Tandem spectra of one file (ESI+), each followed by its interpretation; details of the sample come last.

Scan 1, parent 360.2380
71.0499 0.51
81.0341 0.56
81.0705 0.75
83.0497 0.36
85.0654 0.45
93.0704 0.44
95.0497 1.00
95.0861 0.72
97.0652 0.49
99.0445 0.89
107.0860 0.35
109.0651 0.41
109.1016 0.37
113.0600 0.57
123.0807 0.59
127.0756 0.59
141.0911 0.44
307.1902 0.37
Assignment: Ion C18H34NO6+, likely [M+NH4]+ of C18H30O6; structure open. Observed at 3.7 min.
Peak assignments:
  71.0499 C4H7O+
  81.0341 C5H5O+
  81.0705 C6H9+
  83.0497 C5H7O+
  85.0654 C5H9O+
  93.0704 C7H9+
  95.0497 C6H7O+
  95.0861 C7H11+
  97.0652 C6H9O+
  99.0445 C5H7O2+
  107.0860 C8H11+
  109.0651 C7H9O+
  109.1016 C8H13+
  113.0600 C6H9O2+
  123.0807 C8H11O+
  127.0756 C7H11O2+
  141.0911 C8H13O2+

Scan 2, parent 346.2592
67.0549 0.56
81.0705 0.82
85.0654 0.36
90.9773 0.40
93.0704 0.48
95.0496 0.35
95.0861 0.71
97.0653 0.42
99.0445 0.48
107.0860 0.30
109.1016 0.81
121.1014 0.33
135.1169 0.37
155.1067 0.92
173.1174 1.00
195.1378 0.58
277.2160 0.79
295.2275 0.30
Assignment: Ion C18H36NO5+, likely [M+NH4]+ of C18H32O5; structure open. Likely class: Fatty Acyls. Observed at 3.8 min.
Peak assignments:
  67.0549 C5H7+
  81.0705 C6H9+
  85.0654 C5H9O+
  93.0704 C7H9+
  95.0496 C6H7O+
  95.0861 C7H11+
  97.0653 C6H9O+
  99.0445 C5H7O2+
  107.0860 C8H11+
  109.1016 C8H13+
  121.1014 C9H13+
  135.1169 C10H15+
  155.1067 C9H15O2+
  173.1174 C9H17O3+

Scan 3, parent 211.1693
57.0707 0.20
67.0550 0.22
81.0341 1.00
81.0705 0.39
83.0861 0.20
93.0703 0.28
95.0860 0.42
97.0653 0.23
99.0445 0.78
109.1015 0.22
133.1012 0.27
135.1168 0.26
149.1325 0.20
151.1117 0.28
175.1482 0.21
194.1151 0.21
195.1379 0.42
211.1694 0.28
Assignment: Ion C13H23O2+, likely [M+H]+ of C13H22O2; structure open. Observed at 3.9 min.
Peak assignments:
  57.0707 C4H9+
  67.0550 C5H7+
  81.0341 C5H5O+
  81.0705 C6H9+
  83.0861 C6H11+
  93.0703 C7H9+
  95.0860 C7H11+
  97.0653 C6H9O+
  99.0445 C5H7O2+
  109.1015 C8H13+
  133.1012 C10H13+ (C3H10O2 lost)
  135.1168 C10H15+ (C3H8O2 lost)
  149.1325 C11H17+ (C2H6O2 lost)
  151.1117 C10H15O+ (C3H8O lost)
  175.1482 C13H19+ (2 H2O lost)
  195.1379 C12H19O2+ (CH4 lost)
  211.1694 C13H23O2+ (precursor)

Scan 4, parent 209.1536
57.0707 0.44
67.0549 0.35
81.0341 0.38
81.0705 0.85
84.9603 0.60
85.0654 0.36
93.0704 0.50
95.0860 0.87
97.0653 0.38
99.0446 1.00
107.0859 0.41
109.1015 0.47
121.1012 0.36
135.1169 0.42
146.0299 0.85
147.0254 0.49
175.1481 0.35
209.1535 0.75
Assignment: Ion formula C13H21O2+; adduct and structure open. Observed at 3.9 min.
Peak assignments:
  57.0707 C4H9+
  67.0549 C5H7+
  81.0341 C5H5O+
  81.0705 C6H9+
  85.0654 C5H9O+
  93.0704 C7H9+
  95.0860 C7H11+
  97.0653 C6H9O+
  99.0446 C5H7O2+
  107.0859 C8H11+
  109.1015 C8H13+
  121.1012 C9H13+ (C4H8O2 lost)
  135.1169 C10H15+ (C3H6O2 lost)
  209.1535 C13H21O2+ (precursor)

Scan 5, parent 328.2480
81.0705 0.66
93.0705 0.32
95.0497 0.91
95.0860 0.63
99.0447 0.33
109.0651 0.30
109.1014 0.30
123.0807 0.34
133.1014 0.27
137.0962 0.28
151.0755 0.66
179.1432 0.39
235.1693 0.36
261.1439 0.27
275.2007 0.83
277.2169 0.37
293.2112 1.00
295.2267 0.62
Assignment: Ion C18H34NO4+, likely [M+NH4]+ of C18H30O4; structure open. Observed at 3.9 min.
Peak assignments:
  81.0705 C6H9+
  93.0705 C7H9+
  95.0497 C6H7O+
  95.0860 C7H11+
  99.0447 C5H7O2+
  109.0651 C7H9O+
  109.1014 C8H13+
  123.0807 C8H11O+
  133.1014 C10H13+
  137.0962 C9H13O+
  151.0755 C9H11O2+
  179.1432 C12H19O+
  235.1693 C15H23O2+ (C3H11NO2 lost)
  275.2007 C18H27O2+ (2 H2O + NH3 lost)
  293.2112 C18H29O3+ (H2O + NH3 lost)

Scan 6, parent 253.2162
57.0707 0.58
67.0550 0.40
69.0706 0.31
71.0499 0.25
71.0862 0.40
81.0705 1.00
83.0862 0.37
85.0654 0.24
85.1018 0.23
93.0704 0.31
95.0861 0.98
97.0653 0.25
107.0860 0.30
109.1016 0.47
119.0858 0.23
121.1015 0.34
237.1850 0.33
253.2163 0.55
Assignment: Ion formula C16H29O2+; adduct and structure open. Observed at 4.0 min.
Peak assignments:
  57.0707 C4H9+
  67.0550 C5H7+
  69.0706 C5H9+
  71.0499 C4H7O+
  71.0862 C5H11+
  81.0705 C6H9+
  83.0862 C6H11+
  85.0654 C5H9O+
  85.1018 C6H13+
  93.0704 C7H9+
  95.0861 C7H11+
  97.0653 C6H9O+
  107.0860 C8H11+
  109.1016 C8H13+
  119.0858 C9H11+
  121.1015 C9H13+
  237.1850 C15H25O2+ (CH4 lost)
  253.2163 C16H29O2+ (precursor)

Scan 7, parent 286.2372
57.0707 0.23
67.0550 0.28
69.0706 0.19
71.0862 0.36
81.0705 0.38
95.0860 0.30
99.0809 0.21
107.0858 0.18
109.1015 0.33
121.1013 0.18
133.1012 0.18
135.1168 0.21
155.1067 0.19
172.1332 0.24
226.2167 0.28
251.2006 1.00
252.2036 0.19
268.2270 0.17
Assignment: Ion formula C16H32NO3+; adduct and structure open. Observed at 4.0 min.
Peak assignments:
  57.0707 C4H9+
  67.0550 C5H7+
  69.0706 C5H9+
  71.0862 C5H11+
  81.0705 C6H9+
  95.0860 C7H11+
  99.0809 C6H11O+
  107.0858 C8H11+
  109.1015 C8H13+
  121.1013 C9H13+
  133.1012 C10H13+
  135.1168 C10H15+
  155.1067 C9H15O2+
  172.1332 C9H18NO2+
  226.2167 C14H28NO+ (C2H4O2 lost)
  251.2006 C16H27O2+ (H2O + NH3 lost)
  268.2270 C16H30NO2+ (H2O lost)

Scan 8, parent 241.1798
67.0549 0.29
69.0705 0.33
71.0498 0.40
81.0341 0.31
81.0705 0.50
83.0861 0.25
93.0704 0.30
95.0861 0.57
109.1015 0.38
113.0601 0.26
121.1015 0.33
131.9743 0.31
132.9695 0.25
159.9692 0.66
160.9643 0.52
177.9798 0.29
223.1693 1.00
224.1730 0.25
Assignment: Ion formula C14H25O3+; adduct and structure open. Observed at 4.0 min.
Peak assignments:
  67.0549 C5H7+
  69.0705 C5H9+
  71.0498 C4H7O+
  81.0341 C5H5O+
  81.0705 C6H9+
  83.0861 C6H11+
  93.0704 C7H9+
  95.0861 C7H11+
  109.1015 C8H13+
  113.0601 C6H9O2+
  121.1015 C9H13+
  223.1693 C14H23O2+ (H2O lost)

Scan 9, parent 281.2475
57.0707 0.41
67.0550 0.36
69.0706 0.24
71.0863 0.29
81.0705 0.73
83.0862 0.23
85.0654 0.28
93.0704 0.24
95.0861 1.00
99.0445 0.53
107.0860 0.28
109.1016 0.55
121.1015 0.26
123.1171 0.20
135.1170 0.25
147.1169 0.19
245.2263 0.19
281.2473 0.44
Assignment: Ion formula C18H33O2+; adduct and structure open. Observed at 4.1 min.
Peak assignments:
  57.0707 C4H9+
  67.0550 C5H7+
  69.0706 C5H9+
  71.0863 C5H11+
  81.0705 C6H9+
  83.0862 C6H11+
  85.0654 C5H9O+
  93.0704 C7H9+
  95.0861 C7H11+
  99.0445 C5H7O2+
  107.0860 C8H11+
  109.1016 C8H13+
  121.1015 C9H13+
  123.1171 C9H15+
  135.1170 C10H15+
  147.1169 C11H15+
  245.2263 C18H29+ (2 H2O lost)
  281.2473 C18H33O2+ (precursor)

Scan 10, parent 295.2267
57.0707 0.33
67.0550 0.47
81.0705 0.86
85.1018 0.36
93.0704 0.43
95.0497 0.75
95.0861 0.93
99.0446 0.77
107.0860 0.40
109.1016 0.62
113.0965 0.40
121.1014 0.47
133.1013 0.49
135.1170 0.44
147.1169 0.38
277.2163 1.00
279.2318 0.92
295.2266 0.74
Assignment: Ion formula C18H31O3+; adduct and structure open. Observed at 4.1 min.
Peak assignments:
  57.0707 C4H9+
  67.0550 C5H7+
  81.0705 C6H9+
  85.1018 C6H13+
  93.0704 C7H9+
  95.0497 C6H7O+
  95.0861 C7H11+
  99.0446 C5H7O2+
  107.0860 C8H11+
  109.1016 C8H13+
  113.0965 C7H13O+
  121.1014 C9H13+
  133.1013 C10H13+
  135.1170 C10H15+
  147.1169 C11H15+
  277.2163 C18H29O2+ (H2O lost)
  295.2266 C18H31O3+ (precursor)

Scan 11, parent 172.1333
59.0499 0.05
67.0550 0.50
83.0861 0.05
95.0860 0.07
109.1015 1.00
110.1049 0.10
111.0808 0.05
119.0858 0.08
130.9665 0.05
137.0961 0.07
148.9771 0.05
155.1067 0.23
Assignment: Ion C9H18NO2+, likely [M+NH4]+ of C9H14O2; structure open. Observed at 4.1 min.
Peak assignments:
  59.0499 C3H7O+
  67.0550 C5H7+
  83.0861 C6H11+ (C3H7NO2 lost)
  95.0860 C7H11+ (C2H7NO2 lost)
  109.1015 C8H13+ (CH5NO2 lost)
  111.0808 C7H11O+ (C2H7NO lost)
  119.0858 C9H11+ (2 H2O + NH3 lost)
  137.0961 C9H13O+ (H2O + NH3 lost)
  155.1067 C9H15O2+ (NH3 lost)

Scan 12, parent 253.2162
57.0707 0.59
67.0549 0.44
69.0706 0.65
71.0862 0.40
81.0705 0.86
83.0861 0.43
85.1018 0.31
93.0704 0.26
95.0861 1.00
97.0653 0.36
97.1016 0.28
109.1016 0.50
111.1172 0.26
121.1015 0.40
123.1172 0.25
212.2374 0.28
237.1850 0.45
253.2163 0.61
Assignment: Ion formula C16H29O2+; adduct and structure open. Likely class: Fatty Acyls. Observed at 4.2 min.
Peak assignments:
  57.0707 C4H9+
  67.0549 C5H7+
  69.0706 C5H9+
  71.0862 C5H11+
  81.0705 C6H9+
  83.0861 C6H11+
  85.1018 C6H13+
  93.0704 C7H9+
  95.0861 C7H11+
  97.0653 C6H9O+
  97.1016 C7H13+
  109.1016 C8H13+
  111.1172 C8H15+
  121.1015 C9H13+
  123.1172 C9H15+
  237.1850 C15H25O2+ (CH4 lost)
  253.2163 C16H29O2+ (precursor)

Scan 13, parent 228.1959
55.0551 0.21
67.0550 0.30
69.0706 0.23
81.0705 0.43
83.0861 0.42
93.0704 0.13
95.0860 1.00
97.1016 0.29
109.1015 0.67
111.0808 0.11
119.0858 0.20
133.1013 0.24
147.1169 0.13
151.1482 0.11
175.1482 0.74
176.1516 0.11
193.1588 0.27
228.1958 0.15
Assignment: Ion formula C13H26NO2+; adduct and structure open. Likely class: Fatty Acyls. Observed at 4.2 min.
Peak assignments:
  55.0551 C4H7+
  67.0550 C5H7+
  69.0706 C5H9+
  81.0705 C6H9+
  83.0861 C6H11+
  93.0704 C7H9+
  95.0860 C7H11+
  97.1016 C7H13+
  109.1015 C8H13+
  111.0808 C7H11O+
  119.0858 C9H11+
  133.1013 C10H13+ (C3H13NO2 lost)
  147.1169 C11H15+ (C2H11NO2 lost)
  151.1482 C11H19+ (C2H7NO2 lost)
  175.1482 C13H19+ (2 H2O + NH3 lost)
  193.1588 C13H21O+ (H2O + NH3 lost)
  228.1958 C13H26NO2+ (precursor)

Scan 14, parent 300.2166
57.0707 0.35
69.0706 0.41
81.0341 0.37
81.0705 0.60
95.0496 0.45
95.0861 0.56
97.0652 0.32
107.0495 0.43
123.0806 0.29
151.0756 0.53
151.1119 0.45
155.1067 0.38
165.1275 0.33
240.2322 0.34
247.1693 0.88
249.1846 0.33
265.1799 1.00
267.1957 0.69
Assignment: Ion formula C16H30NO4+; adduct and structure open. Observed at 4.2 min.
Peak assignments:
  57.0707 C4H9+
  69.0706 C5H9+
  81.0341 C5H5O+
  81.0705 C6H9+
  95.0496 C6H7O+
  95.0861 C7H11+
  97.0652 C6H9O+
  107.0495 C7H7O+
  123.0806 C8H11O+
  151.0756 C9H11O2+
  151.1119 C10H15O+
  155.1067 C9H15O2+
  165.1275 C11H17O+
  247.1693 C16H23O2+ (2 H2O + NH3 lost)
  265.1799 C16H25O3+ (H2O + NH3 lost)

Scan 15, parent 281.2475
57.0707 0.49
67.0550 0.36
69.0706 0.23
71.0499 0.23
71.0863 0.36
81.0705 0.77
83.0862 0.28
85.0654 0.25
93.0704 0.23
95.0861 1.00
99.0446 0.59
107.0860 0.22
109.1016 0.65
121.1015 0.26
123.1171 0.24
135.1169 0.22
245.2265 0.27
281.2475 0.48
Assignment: Ion formula C18H33O2+; adduct and structure open. Observed at 4.3 min.
Peak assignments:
  57.0707 C4H9+
  67.0550 C5H7+
  69.0706 C5H9+
  71.0499 C4H7O+
  71.0863 C5H11+
  81.0705 C6H9+
  83.0862 C6H11+
  85.0654 C5H9O+
  93.0704 C7H9+
  95.0861 C7H11+
  99.0446 C5H7O2+
  107.0860 C8H11+
  109.1016 C8H13+
  121.1015 C9H13+
  123.1171 C9H15+
  135.1169 C10H15+
  245.2265 C18H29+ (2 H2O lost)
  281.2475 C18H33O2+ (precursor)

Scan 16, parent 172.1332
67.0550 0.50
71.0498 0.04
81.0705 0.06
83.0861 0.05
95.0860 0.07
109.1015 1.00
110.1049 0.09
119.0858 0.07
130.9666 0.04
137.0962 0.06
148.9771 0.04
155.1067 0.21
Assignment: Ion C9H18NO2+, likely [M+NH4]+ of C9H14O2; structure open. Observed at 4.3 min.
Peak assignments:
  67.0550 C5H7+
  71.0498 C4H7O+
  81.0705 C6H9+ (C3H9NO2 lost)
  83.0861 C6H11+ (C3H7NO2 lost)
  95.0860 C7H11+ (C2H7NO2 lost)
  109.1015 C8H13+ (CH5NO2 lost)
  119.0858 C9H11+ (2 H2O + NH3 lost)
  137.0962 C9H13O+ (H2O + NH3 lost)
  155.1067 C9H15O2+ (NH3 lost)

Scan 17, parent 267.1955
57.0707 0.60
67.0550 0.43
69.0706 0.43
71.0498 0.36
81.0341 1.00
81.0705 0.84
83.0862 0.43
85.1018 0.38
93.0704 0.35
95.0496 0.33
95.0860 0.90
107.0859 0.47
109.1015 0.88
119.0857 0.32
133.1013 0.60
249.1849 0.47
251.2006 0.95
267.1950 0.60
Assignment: Ion formula C16H27O3+; adduct and structure open. Observed at 4.3 min.
Peak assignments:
  57.0707 C4H9+
  67.0550 C5H7+
  69.0706 C5H9+
  71.0498 C4H7O+
  81.0341 C5H5O+
  81.0705 C6H9+
  83.0862 C6H11+
  85.1018 C6H13+
  93.0704 C7H9+
  95.0496 C6H7O+
  95.0860 C7H11+
  107.0859 C8H11+
  109.1015 C8H13+
  119.0857 C9H11+
  133.1013 C10H13+
  249.1849 C16H25O2+ (H2O lost)
  267.1950 C16H27O3+ (precursor)

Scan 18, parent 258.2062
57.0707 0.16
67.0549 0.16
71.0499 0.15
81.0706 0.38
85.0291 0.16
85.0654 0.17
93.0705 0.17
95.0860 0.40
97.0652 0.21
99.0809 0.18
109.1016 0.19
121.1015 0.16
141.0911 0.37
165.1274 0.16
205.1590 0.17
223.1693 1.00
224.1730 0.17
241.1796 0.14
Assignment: Ion formula C14H28NO3+; adduct and structure open. Observed at 4.3 min.
Peak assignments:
  57.0707 C4H9+
  67.0549 C5H7+
  71.0499 C4H7O+
  81.0706 C6H9+
  85.0291 C4H5O2+
  85.0654 C5H9O+
  93.0705 C7H9+
  95.0860 C7H11+
  97.0652 C6H9O+
  99.0809 C6H11O+
  109.1016 C8H13+
  121.1015 C9H13+
  141.0911 C8H13O2+
  165.1274 C11H17O+ (C3H11NO2 lost)
  205.1590 C14H21O+ (2 H2O + NH3 lost)
  223.1693 C14H23O2+ (H2O + NH3 lost)

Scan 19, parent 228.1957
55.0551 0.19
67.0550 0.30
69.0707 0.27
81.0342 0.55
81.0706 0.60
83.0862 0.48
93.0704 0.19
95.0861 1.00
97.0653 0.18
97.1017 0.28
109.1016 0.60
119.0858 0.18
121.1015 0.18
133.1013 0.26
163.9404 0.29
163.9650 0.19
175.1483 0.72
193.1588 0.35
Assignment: Ion formula C13H26NO2+; adduct and structure open. Likely class: Fatty Acyls. Observed at 4.4 min.
Peak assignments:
  55.0551 C4H7+
  67.0550 C5H7+
  69.0707 C5H9+
  81.0342 C5H5O+
  81.0706 C6H9+
  83.0862 C6H11+
  93.0704 C7H9+
  95.0861 C7H11+
  97.0653 C6H9O+
  97.1017 C7H13+
  109.1016 C8H13+
  119.0858 C9H11+
  121.1015 C9H13+
  133.1013 C10H13+ (C3H13NO2 lost)
  175.1483 C13H19+ (2 H2O + NH3 lost)
  193.1588 C13H21O+ (H2O + NH3 lost)

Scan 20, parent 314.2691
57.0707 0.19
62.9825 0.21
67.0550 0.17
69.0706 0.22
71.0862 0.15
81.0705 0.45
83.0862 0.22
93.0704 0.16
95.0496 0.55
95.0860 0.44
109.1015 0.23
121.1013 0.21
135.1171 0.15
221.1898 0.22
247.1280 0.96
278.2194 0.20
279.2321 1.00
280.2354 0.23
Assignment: Ion C18H36NO3+, likely [M+NH4]+ of C18H32O3; structure open. Observed at 4.4 min.
Peak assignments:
  57.0707 C4H9+
  67.0550 C5H7+
  69.0706 C5H9+
  71.0862 C5H11+
  81.0705 C6H9+
  83.0862 C6H11+
  93.0704 C7H9+
  95.0496 C6H7O+
  95.0860 C7H11+
  109.1015 C8H13+
  121.1013 C9H13+
  135.1171 C10H15+
  221.1898 C15H25O+ (C3H11NO2 lost)
  279.2321 C18H31O2+ (H2O + NH3 lost)

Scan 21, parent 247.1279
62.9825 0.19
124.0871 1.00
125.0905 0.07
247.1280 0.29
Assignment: No annotation. Observed at 4.4 min.

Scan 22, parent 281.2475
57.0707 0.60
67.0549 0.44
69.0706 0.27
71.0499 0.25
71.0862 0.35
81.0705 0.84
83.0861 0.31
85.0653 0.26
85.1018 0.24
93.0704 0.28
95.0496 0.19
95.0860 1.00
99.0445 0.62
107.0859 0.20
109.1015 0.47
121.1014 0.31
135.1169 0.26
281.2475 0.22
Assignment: Ion formula C18H33O2+; adduct and structure open. Observed at 4.4 min.
Peak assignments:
  57.0707 C4H9+
  67.0549 C5H7+
  69.0706 C5H9+
  71.0499 C4H7O+
  71.0862 C5H11+
  81.0705 C6H9+
  83.0861 C6H11+
  85.0653 C5H9O+
  85.1018 C6H13+
  93.0704 C7H9+
  95.0496 C6H7O+
  95.0860 C7H11+
  99.0445 C5H7O2+
  107.0859 C8H11+
  109.1015 C8H13+
  121.1014 C9H13+
  135.1169 C10H15+
  281.2475 C18H33O2+ (precursor)
Structure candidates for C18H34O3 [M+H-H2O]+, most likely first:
  10-Oxooctadecanoic acid, CCCCCCCCC(=O)CCCCCCCCC(=O)O: 30%
  FA 18:1+1O, CCCCCCCCC1OC1CCCCCCCC(=O)O: 3%
  other: 67%

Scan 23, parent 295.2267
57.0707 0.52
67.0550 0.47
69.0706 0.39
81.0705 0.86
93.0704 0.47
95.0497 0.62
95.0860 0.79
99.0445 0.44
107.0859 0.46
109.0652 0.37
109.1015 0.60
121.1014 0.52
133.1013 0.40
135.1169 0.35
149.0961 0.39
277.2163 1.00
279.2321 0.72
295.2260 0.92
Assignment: Ion formula C18H31O3+; adduct and structure open. Observed at 4.4 min.
Peak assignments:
  57.0707 C4H9+
  67.0550 C5H7+
  69.0706 C5H9+
  81.0705 C6H9+
  93.0704 C7H9+
  95.0497 C6H7O+
  95.0860 C7H11+
  99.0445 C5H7O2+
  107.0859 C8H11+
  109.0652 C7H9O+
  109.1015 C8H13+
  121.1014 C9H13+
  133.1013 C10H13+
  135.1169 C10H15+
  149.0961 C10H13O+
  277.2163 C18H29O2+ (H2O lost)
  295.2260 C18H31O3+ (precursor)

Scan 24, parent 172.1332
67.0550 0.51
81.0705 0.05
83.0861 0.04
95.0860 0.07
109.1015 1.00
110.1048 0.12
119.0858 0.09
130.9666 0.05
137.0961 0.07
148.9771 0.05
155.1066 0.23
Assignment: Ion C9H18NO2+, likely [M+NH4]+ of C9H14O2; structure open. Observed at 4.5 min.
Peak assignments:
  67.0550 C5H7+
  81.0705 C6H9+ (C3H9NO2 lost)
  83.0861 C6H11+ (C3H7NO2 lost)
  95.0860 C7H11+ (C2H7NO2 lost)
  109.1015 C8H13+ (CH5NO2 lost)
  119.0858 C9H11+ (2 H2O + NH3 lost)
  137.0961 C9H13O+ (H2O + NH3 lost)
  155.1066 C9H15O2+ (NH3 lost)

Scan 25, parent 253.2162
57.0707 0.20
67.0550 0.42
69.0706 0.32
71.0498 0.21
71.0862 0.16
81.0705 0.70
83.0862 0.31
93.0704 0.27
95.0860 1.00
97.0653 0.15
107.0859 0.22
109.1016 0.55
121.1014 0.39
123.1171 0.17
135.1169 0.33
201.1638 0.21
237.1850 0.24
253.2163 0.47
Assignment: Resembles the [M+H-H2O]+ spectrum of FA 18:2;O (m/z 279.2319); the precursor differs by -C2H2. (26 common, 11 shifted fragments) That gives C16H29O2+. The formula is firmer than the structure. Observed at 4.5 min.
Peak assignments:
  57.0707 C4H9+
  67.0550 C5H7+
  69.0706 C5H9+
  71.0498 C4H7O+
  71.0862 C5H11+
  81.0705 C6H9+
  83.0862 C6H11+
  93.0704 C7H9+
  95.0860 C7H11+
  97.0653 C6H9O+
  107.0859 C8H11+
  109.1016 C8H13+
  121.1014 C9H13+
  123.1171 C9H15+
  135.1169 C10H15+
  253.2163 C16H29O2+ (precursor)

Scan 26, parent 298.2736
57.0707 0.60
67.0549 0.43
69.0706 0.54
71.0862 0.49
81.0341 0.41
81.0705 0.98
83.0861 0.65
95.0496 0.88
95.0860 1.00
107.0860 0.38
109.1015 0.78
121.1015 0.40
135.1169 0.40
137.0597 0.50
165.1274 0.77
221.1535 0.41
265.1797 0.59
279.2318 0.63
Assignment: Ion formula C18H36NO2+; adduct and structure open. Observed at 4.5 min.
Peak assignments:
  57.0707 C4H9+
  67.0549 C5H7+
  69.0706 C5H9+
  71.0862 C5H11+
  81.0341 C5H5O+
  81.0705 C6H9+
  83.0861 C6H11+
  95.0496 C6H7O+
  95.0860 C7H11+
  107.0860 C8H11+
  109.1015 C8H13+
  121.1015 C9H13+
  135.1169 C10H15+

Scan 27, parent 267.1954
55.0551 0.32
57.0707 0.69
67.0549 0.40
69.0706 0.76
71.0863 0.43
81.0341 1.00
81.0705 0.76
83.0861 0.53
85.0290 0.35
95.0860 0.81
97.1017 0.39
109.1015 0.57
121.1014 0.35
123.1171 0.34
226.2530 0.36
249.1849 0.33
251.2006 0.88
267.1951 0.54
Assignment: Ion formula C16H27O3+; adduct and structure open. Observed at 4.5 min.
Peak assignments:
  55.0551 C4H7+
  57.0707 C4H9+
  67.0549 C5H7+
  69.0706 C5H9+
  71.0863 C5H11+
  81.0341 C5H5O+
  81.0705 C6H9+
  83.0861 C6H11+
  85.0290 C4H5O2+
  95.0860 C7H11+
  97.1017 C7H13+
  109.1015 C8H13+
  121.1014 C9H13+
  123.1171 C9H15+
  249.1849 C16H25O2+ (H2O lost)
  267.1951 C16H27O3+ (precursor)

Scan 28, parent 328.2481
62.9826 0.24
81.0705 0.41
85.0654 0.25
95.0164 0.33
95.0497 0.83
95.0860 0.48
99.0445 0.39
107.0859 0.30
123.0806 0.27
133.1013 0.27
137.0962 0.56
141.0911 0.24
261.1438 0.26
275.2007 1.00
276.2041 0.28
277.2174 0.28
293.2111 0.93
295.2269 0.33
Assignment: Ion C18H34NO4+, likely [M+NH4]+ of C18H30O4; structure open. Observed at 4.5 min.
Peak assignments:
  81.0705 C6H9+
  85.0654 C5H9O+
  95.0497 C6H7O+
  95.0860 C7H11+
  99.0445 C5H7O2+
  107.0859 C8H11+
  123.0806 C8H11O+
  133.1013 C10H13+
  137.0962 C9H13O+
  141.0911 C8H13O2+
  275.2007 C18H27O2+ (2 H2O + NH3 lost)

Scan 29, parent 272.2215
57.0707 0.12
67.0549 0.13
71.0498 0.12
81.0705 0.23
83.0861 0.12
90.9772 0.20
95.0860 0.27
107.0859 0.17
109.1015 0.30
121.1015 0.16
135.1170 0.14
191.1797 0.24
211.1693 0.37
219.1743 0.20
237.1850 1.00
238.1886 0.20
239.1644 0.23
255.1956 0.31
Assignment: Ion C15H30NO3+, likely [M+NH4]+ of C15H26O3; structure open. Observed at 4.5 min.
Peak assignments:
  57.0707 C4H9+
  67.0549 C5H7+
  71.0498 C4H7O+
  81.0705 C6H9+
  83.0861 C6H11+
  95.0860 C7H11+
  107.0859 C8H11+
  109.1015 C8H13+
  121.1015 C9H13+
  135.1170 C10H15+
  191.1797 C14H23+ (CH7NO3 lost)
  211.1693 C13H23O2+ (C2H7NO lost)
  219.1743 C15H23O+ (2 H2O + NH3 lost)
  237.1850 C15H25O2+ (H2O + NH3 lost)
  255.1956 C15H27O3+ (NH3 lost)

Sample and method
MS platform: Q Exactive
Study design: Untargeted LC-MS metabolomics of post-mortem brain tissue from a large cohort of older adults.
Run type: blank
Study: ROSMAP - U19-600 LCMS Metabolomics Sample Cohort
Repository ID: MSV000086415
